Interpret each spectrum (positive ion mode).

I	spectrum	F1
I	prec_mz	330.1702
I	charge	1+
[330.169, 36] (C19H24NO4+ (precursor))
[328.193, 7]
[312.162, 6]
[288.155, 8]
[227.070, 6] (C14H11O3+)
[207.065, 9] (C11H11O4+)
[201.055, 10] (C12H9O3+)
[199.075, 9] (C13H11O2+)
[187.071, 7]
[175.042, 15]
[169.066, 11]
[168.139, 60] (C10H18NO+)
[154.084, 7]
[149.060, 9] (C9H9O2+)
[149.024, 24] (C8H5O3+)
[141.069, 8] (C11H9+)
[136.048, 5]
[135.044, 100]
[123.055, 5]
[117.066, 6]
[112.074, 40]
[86.096, 26] (C5H12N+)
//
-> Ion formula C19H24NO4+; adduct and structure open. Class: Benzodioxoles. (p = 1.00). It comes off at 304 s.

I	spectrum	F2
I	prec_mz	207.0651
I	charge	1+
[207.065, 100] (C11H11O4+ (precursor))
[193.045, 7]
[192.042, 97] (C10H8O4+•)
[191.034, 13] (C10H7O4+ loss of CH4)
[179.070, 5] (C10H11O3+ loss of CO)
[165.050, 5]
[164.046, 73] (C9H8O3+•)
[163.075, 18] (C10H11O2+ loss of CO2)
[163.039, 41] (C9H7O3+ loss of C2H4O)
[162.031, 12] (C9H6O3+•)
[151.075, 27] (C9H11O2+ loss of C2O2)
[150.027, 4]
[149.023, 60] (C8H5O3+ loss of C3H6O)
[148.052, 19] (C9H8O2+•)
[147.043, 4] (C9H7O2+ loss of C2H4O2)
[146.036, 8]
[136.051, 5]
[135.044, 10]
[134.036, 7]
[133.064, 6] (C9H9O+ loss of C2H2O3)
[133.029, 5] (C8H5O2+ loss of C3H6O2)
[121.065, 34] (C8H9O+ loss of C3H2O3)
[121.028, 6] (C7H5O2+ loss of C4H6O2)
[119.048, 4] (C8H7O+ loss of C3H4O3)
[118.041, 6]
[91.054, 10]
//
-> Citropten, C11H10O4, [M+H]+, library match (level 2). SMILES COc1cc(OC)c2ccc(=O)oc2c1 Stereochemistry is not determined. (Phenylpropanoids and polyketides / Coumarins and derivatives). It comes off at 305 s.

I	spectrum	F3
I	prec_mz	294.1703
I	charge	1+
[292.265, 5]
[276.149, 5]
[207.065, 7] (C11H11O4+ loss of C5H13N)
[182.118, 5] (C10H16NO2+)
[161.059, 26] (C10H9O2+)
[145.061, 5]
[136.048, 8]
[135.044, 100]
[131.048, 59] (C9H7O+)
[130.999, 5]
[103.054, 5] (C8H7+)
[86.097, 5]
//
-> Ion formula C16H24NO4+; adduct and structure open. Class: Benzodioxoles. (p = 0.99). It comes off at 306 s.

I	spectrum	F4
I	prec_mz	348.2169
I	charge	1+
[330.171, 8]
[257.120, 6]
[245.083, 5]
[229.125, 6]
[201.054, 13]
[199.076, 4]
[191.071, 4]
[175.037, 9]
[173.060, 5] (C11H9O2+)
[168.140, 5]
[166.123, 5] (C10H16NO+)
[161.059, 4] (C10H9O2+)
[149.023, 24] (C8H5O3+)
[147.043, 16]
[136.047, 6]
[135.044, 100]
[112.077, 5]
[107.085, 5] (C8H11+)
[86.097, 6] (C5H12N+)
//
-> Ion formula C20H30NO4+; adduct and structure open. (p = 0.98). It comes off at 308 s.

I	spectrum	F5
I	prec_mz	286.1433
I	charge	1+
[286.147, 5] (C17H20NO3+ (precursor))
[202.056, 6]
[201.055, 31] (C12H9O3+ loss of C5H11N)
[171.043, 8] (C11H7O2+)
[154.123, 4] (C9H16NO+)
[143.049, 10] (C10H7O+)
[138.090, 19] (C8H12NO+)
[137.060, 100] (C8H9O2+)
[135.043, 12]
[122.036, 5]
[115.054, 7] (C9H7+)
[112.076, 5] (C6H10NO+)
//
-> C17H20NO3+; most likely C17H19NO3 as [M+H]+. No structure assigned. (p = 0.95). It comes off at 309 s.

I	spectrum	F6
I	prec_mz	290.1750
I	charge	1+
[290.175, 25] (C17H24NO3+ (precursor))
[154.122, 5] (C9H16NO+)
[138.091, 18] (C8H12NO+)
[138.063, 8]
[137.059, 100] (C8H9O2+)
[122.036, 4]
//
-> Ion formula C17H24NO3+; adduct and structure open. (p = 0.99). It comes off at 310 s.

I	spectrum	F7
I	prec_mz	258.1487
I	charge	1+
[258.149, 13] (C16H20NO2+ (precursor))
[174.063, 9]
[173.060, 100] (C11H9O2+ loss of C5H11N)
[155.060, 23]
[152.107, 6] (C9H14NO+)
[151.098, 6]
[145.064, 25] (C10H9O+)
[131.049, 10] (C9H7O+)
[117.069, 14] (C9H9+)
[107.049, 11] (C7H7O+)
//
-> Ion formula C16H20NO2+; adduct and structure open. (p = 1.00). It comes off at 314 s.

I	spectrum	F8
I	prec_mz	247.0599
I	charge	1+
[247.060, 7] (C13H11O5+ (precursor))
[235.023, 8]
[232.036, 14] (C12H8O5+•)
[218.016, 8]
[217.013, 100]
[189.018, 10]
[161.023, 5] (C9H5O3+ loss of C4H6O2)
//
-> C13H10O5, seen as [M+H]+. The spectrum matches Isopimpinellin, COc1c2ccoc2c(OC)c2oc(=O)ccc12 (MSI level 2). Class: Phenylpropanoids and polyketides > Coumarins and derivatives. It comes off at 315 s.

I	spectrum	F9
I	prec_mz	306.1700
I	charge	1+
[288.160, 30] (C17H22NO3+ loss of H2O)
[161.060, 36] (C10H9O2+)
[151.039, 5] (C8H7O3+)
[136.047, 8]
[135.044, 100]
[132.052, 5]
[131.049, 43] (C9H7O+)
[112.075, 18] (C6H10NO+)
[103.054, 8] (C8H7+)
[86.097, 11] (C5H12N+)
//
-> C17H24NO4+; most likely C17H23NO4 as [M+H]+. No structure assigned. Class: Benzodioxoles. (p = 0.99). It comes off at 317 s.

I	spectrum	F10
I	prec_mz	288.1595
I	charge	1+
[288.159, 10] (C17H22NO3+ (precursor))
[204.073, 11]
[203.070, 100] (C12H11O3+ loss of C5H11N)
[188.047, 9]
[175.075, 10] (C11H11O2+)
[171.044, 17] (C11H7O2+)
[161.059, 7] (C10H9O2+)
[160.052, 10]
[152.107, 5] (C9H14NO+)
[143.049, 14] (C10H7O+)
[137.059, 38] (C8H9O2+)
[115.054, 11] (C9H7+)
//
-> Ion formula C17H22NO3+; adduct and structure open. Class: Phenols. (p = 1.00). It comes off at 318 s.

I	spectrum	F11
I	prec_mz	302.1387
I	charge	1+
[302.140, 6] (C17H20NO4+ (precursor))
[288.266, 6]
[284.128, 12] (C17H18NO3+ loss of H2O)
[217.050, 4] (C12H9O4+ loss of C5H11N)
[215.069, 6] (C13H11O3+ loss of C4H9NO)
[201.054, 6] (C12H9O3+)
[200.045, 5]
[199.039, 62] (C12H7O3+)
[189.054, 8] (C11H9O3+)
[176.042, 7]
[175.038, 76] (C10H7O3+)
[170.069, 6]
[169.065, 26] (C12H9O+)
[161.059, 14] (C10H9O2+)
[159.045, 5] (C10H7O2+)
[147.041, 5]
[145.029, 19] (C9H5O2+)
[141.070, 18] (C11H9+)
[137.061, 4]
[135.045, 10]
[131.048, 25]
[113.079, 7]
[112.076, 100] (C6H10NO+)
[86.096, 6] (C5H12N+)
[69.070, 7] (C5H9+)
//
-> C17H20NO4+; most likely C17H19NO4 as [M+H]+. No structure assigned. (p = 0.98). It comes off at 321 s.

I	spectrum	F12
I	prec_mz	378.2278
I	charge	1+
[361.220, 11]
[360.218, 62] (C21H30NO4+ loss of H2O)
[257.117, 11]
[229.123, 9]
[199.112, 4] (C14H15O+)
[173.059, 6] (C11H9O2+)
[136.047, 8]
[135.044, 100]
[107.085, 6] (C8H11+)
[86.096, 77] (C5H12N+)
//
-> C21H32NO5+; most likely C21H31NO5 as [M+H]+. No structure assigned. (p = 0.99). It comes off at 322 s.
Structure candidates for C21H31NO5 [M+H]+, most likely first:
  O=C(CCCCCCC(O)C(O)c1ccc2c(c1)OCO2)N1CCCCC1 (in silico), p=0.19
  none of these, p=0.81

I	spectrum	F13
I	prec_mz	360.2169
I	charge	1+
[360.217, 30] (C21H30NO4+ (precursor))
[344.186, 5] (C20H26NO4+ loss of CH4)
[330.170, 11] (C19H24NO4+ loss of C2H6)
[257.120, 5]
[229.121, 7] (C15H17O2+)
[227.071, 5]
[201.054, 4] (C12H9O3+)
[173.059, 5] (C11H9O2+)
[149.023, 9] (C8H5O3+)
[136.047, 10]
[135.043, 100]
[112.075, 10] (C6H10NO+)
[86.097, 60] (C5H12N+)
//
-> Ion formula C21H30NO4+; adduct and structure open. (p = 1.00) Possibly an in-source product of F12. It comes off at 323 s.

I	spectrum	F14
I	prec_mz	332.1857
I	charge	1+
[332.187, 39] (C19H26NO4+ (precursor))
[286.143, 8] (C17H20NO3+ loss of C2H6O)
[270.113, 24] (C16H16NO3+ loss of C3H10O)
[240.197, 8]
[233.045, 7]
[231.028, 19]
[229.086, 18] (C14H13O3+)
[203.031, 7]
[202.099, 9]
[201.090, 82] (C13H13O2+)
[201.056, 26]
[199.039, 76]
[181.062, 8]
[175.038, 25] (C10H7O3+)
[171.080, 40] (C12H11O+)
[161.059, 19] (C10H9O2+)
[154.123, 8] (C9H16NO+)
[149.024, 11] (C8H5O3+)
[145.026, 6]
[136.048, 10]
[135.043, 100]
[131.048, 19] (C9H7O+)
[125.059, 10] (C7H9O2+)
[112.075, 20] (C6H10NO+)
[103.054, 10] (C8H7+)
[98.061, 30]
[86.096, 49] (C5H12N+)
[79.053, 9]
//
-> Ion formula C19H26NO4+; adduct and structure open. Class: Benzodioxoles. (p = 0.98). It comes off at 324 s.

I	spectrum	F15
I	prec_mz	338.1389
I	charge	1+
[338.140, 6] (C20H20NO4+ (precursor))
[202.058, 12]
[201.054, 100] (C12H9O3+)
[173.060, 7] (C11H9O2+)
[171.044, 16] (C11H7O2+)
[159.045, 6]
[143.049, 22] (C10H7O+)
[137.058, 6]
[135.044, 34]
[122.067, 4]
[121.064, 52] (C8H9O+)
[115.054, 15] (C9H7+)
[103.054, 4] (C8H7+)
[93.069, 4] (C7H9+)
//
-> Ion formula C20H20NO4+; adduct and structure open. Class: Benzodioxoles. (p = 1.00). It comes off at 329 s.

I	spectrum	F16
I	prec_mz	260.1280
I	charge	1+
[260.128, 16] (C15H18NO3+ (precursor))
[176.042, 9]
[175.039, 100] (C10H7O3+ (piece *C(=O)C=Cc1ccc2c(c1)OCO2))
[163.039, 22] (C9H7O3+ caffeoyl acylium)
[147.044, 12] (C9H7O2+ coumaroyl acylium)
[146.031, 4]
[145.028, 48] (C9H5O2+)
[135.043, 6]
[117.033, 13] (C8H5O+)
//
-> Level 2: Ilepcimide | C15H17NO3 | [M+H]+ | O=C(C=Cc1ccc2c(c1)OCO2)N1CCCCC1 No standard was run, so an isomer is possible. (Phenylpropanoids and polyketides > Cinnamic acids and derivatives). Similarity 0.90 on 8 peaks. It comes off at 333 s.

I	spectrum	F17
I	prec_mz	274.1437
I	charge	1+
[272.128, 17]
[202.058, 13]
[201.055, 100] (C12H9O3+ (piece *C(=O)C=CC=Cc1ccc2c(c1)OCO2))
[173.059, 10] (C11H9O2+ (piece *C=CC=Cc1ccc2c(c1)OCO2))
[171.044, 23] (C11H7O2+)
[159.044, 7] (C10H7O2+)
[143.049, 28] (C10H7O+)
[136.047, 5]
[135.044, 63]
[115.054, 23] (C9H7+)
//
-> C16H19NO3, seen as [M+H]+. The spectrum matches Piperlonguminine, CC(C)CNC(=O)C=CC=Cc1ccc2c(c1)OCO2 (MSI level 2). It comes off at 333 s.

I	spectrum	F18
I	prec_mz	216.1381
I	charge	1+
[216.138, 24] (C14H18NO+ (precursor))
[132.052, 7]
[131.049, 100] (C9H7O+ loss of C5H11N)
[103.054, 40] (C8H7+)
//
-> Ion formula C14H18NO+; adduct and structure open. Class: Cinnamic acids and derivatives. (p = 1.00). It comes off at 334 s.

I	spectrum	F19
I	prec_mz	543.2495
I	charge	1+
[273.132, 19]
[272.128, 100] (C16H18NO3+)
[201.055, 20] (C12H9O3+)
//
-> Ion formula C32H35N2O6+; adduct and structure open. (p = 1.00). It comes off at 335 s.

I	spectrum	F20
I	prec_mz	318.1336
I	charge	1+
[206.053, 10]
[205.050, 100] (C11H9O4+)
[201.055, 7] (C12H9O3+)
[177.055, 26] (C10H9O3+)
[168.102, 6] (C9H14NO2+)
[159.044, 6] (C10H7O2+)
[150.026, 7]
[149.023, 69] (C8H5O3+)
[131.049, 8] (C9H7O+)
//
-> Ion formula C17H20NO5+; adduct and structure open. (p = 1.00). It comes off at 337 s.

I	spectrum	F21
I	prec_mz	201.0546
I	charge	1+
[201.056, 20] (C12H9O3+ (precursor))
[171.044, 14] (C11H7O2+ loss of CH2O)
[161.133, 5]
[159.047, 4]
[147.117, 12]
[143.049, 39] (C10H7O+ loss of C2H2O2)
[135.043, 4]
[131.085, 5]
[119.086, 7]
[116.056, 7]
[115.054, 100] (C9H7+ loss of C3H2O3)
[105.069, 11]
[95.087, 5]
//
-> Ion formula C12H9O3+; adduct and structure open. Another ion of the same compound would help confirm this. (p = 0.96). It comes off at 338 s.

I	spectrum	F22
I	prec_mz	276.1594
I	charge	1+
[274.144, 5]
[202.058, 6]
[201.055, 46]
[173.059, 5] (C11H9O2+)
[171.044, 13]
[159.044, 5] (C10H7O2+)
[143.049, 18] (C10H7O+)
[136.047, 8]
[135.044, 100]
[115.054, 15] (C9H7+)
//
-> Ion formula C16H22NO3+; adduct and structure open. Class: Benzodioxoles. (p = 1.00). It comes off at 350 s.

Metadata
Source given for the study: food metagenome
Instrument: maXis
Preparation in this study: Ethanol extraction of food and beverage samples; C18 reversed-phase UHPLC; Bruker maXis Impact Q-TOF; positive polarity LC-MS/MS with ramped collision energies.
Material: food and beverage
Method: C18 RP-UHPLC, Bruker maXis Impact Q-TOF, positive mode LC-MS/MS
Extract: ethanol
Study: Global Foodomics dataset 3500
Accession: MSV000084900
